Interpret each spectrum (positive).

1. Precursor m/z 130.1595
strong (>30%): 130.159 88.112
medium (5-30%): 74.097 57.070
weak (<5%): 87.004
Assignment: The ion is C8H20N+. Class: Organonitrogen compounds. Retention 9.7 min.
Peaks: 57.070 = C4H9+ | 74.097 = C4H12N+ | 88.112 = C5H14N+ | 130.159 = C8H20N+ (precursor)

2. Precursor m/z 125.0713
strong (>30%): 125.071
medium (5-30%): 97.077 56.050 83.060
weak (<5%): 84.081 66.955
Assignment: The ion is C6H9N2O+. Retention 9.7 min.
Peaks: 56.050 = C3H6N+ | 83.060 = C4H7N2+ | 97.077 = C5H9N2+ | 125.071 = C6H9N2O+ (precursor)

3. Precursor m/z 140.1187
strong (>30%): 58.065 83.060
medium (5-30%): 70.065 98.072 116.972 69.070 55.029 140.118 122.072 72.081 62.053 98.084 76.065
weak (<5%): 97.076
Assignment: Ion C7H14N3+, likely [M+H]+ of C7H13N3; structure open. Retention 9.7 min.
Peaks: 55.029 = C2H3N2+ | 58.065 = C3H8N+ | 69.070 = C5H9+ | 70.065 = C4H8N+ | 72.081 = C4H10N+ | 83.060 = C4H7N2+ | 97.076 = C5H9N2+ | 98.072 = C4H8N3+ | 140.118 = C7H14N3+ (precursor)
Possible structures for C7H13N3 [M+H]+ (probability): Triazabicyclodecene, C1CN=C2NCCCN2C1 (0.23) | something else (0.77)

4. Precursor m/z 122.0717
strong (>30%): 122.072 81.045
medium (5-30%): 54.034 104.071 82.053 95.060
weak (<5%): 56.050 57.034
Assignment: The ion is C6H8N3+. Retention 9.7 min.
Peaks: 54.034 = C3H4N+ | 56.050 = C3H6N+ | 81.045 = C4H5N2+ | 95.060 = C5H7N2+ | 122.072 = C6H8N3+ (precursor)

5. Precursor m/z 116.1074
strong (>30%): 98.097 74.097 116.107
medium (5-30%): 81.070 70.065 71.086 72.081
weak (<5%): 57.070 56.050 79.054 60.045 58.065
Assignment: The ion is C6H14NO+. Retention 9.8 min.
Peaks: 70.065 = C4H8N+ | 71.086 = C5H11+ | 72.081 = C4H10N+ | 74.097 = C4H12N+ | 81.070 = C6H9+ | 98.097 = C6H12N+ | 116.107 = C6H14NO+ (precursor)

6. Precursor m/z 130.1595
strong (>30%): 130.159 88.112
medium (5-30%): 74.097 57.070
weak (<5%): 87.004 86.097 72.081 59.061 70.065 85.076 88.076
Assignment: The ion is C8H20N+. Retention 9.8 min.
Peaks: 57.070 = C4H9+ | 72.081 = C4H10N+ | 74.097 = C4H12N+ | 86.097 = C5H12N+ | 88.112 = C5H14N+ | 130.159 = C8H20N+ (precursor)

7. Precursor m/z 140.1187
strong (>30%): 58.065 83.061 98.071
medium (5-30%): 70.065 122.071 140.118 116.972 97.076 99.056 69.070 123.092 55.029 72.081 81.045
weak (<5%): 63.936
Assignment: Ion C7H14N3+, likely [M+H]+ of C7H13N3; structure open. Retention 9.8 min.
Peaks: 55.029 = C2H3N2+ | 58.065 = C3H8N+ | 69.070 = C5H9+ | 70.065 = C4H8N+ | 72.081 = C4H10N+ | 81.045 = C4H5N2+ | 83.061 = C4H7N2+ | 97.076 = C5H9N2+ | 98.071 = C4H8N3+ | 123.092 = C7H11N2+ | 140.118 = C7H14N3+ (precursor)
Possible structures for C7H13N3 [M+H]+ (probability): Triazabicyclodecene, C1CN=C2NCCCN2C1 (0.23) | something else (0.77)

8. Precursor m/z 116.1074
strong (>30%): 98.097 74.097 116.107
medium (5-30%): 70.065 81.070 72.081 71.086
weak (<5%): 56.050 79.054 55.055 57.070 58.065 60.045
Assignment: The ion is C6H14NO+. Retention 9.8 min.
Peaks: 70.065 = C4H8N+ | 71.086 = C5H11+ | 72.081 = C4H10N+ | 74.097 = C4H12N+ | 81.070 = C6H9+ | 98.097 = C6H12N+ | 116.107 = C6H14NO+ (precursor)

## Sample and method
Organism or sample type: Mus musculus
MS platform: Q Exactive
Study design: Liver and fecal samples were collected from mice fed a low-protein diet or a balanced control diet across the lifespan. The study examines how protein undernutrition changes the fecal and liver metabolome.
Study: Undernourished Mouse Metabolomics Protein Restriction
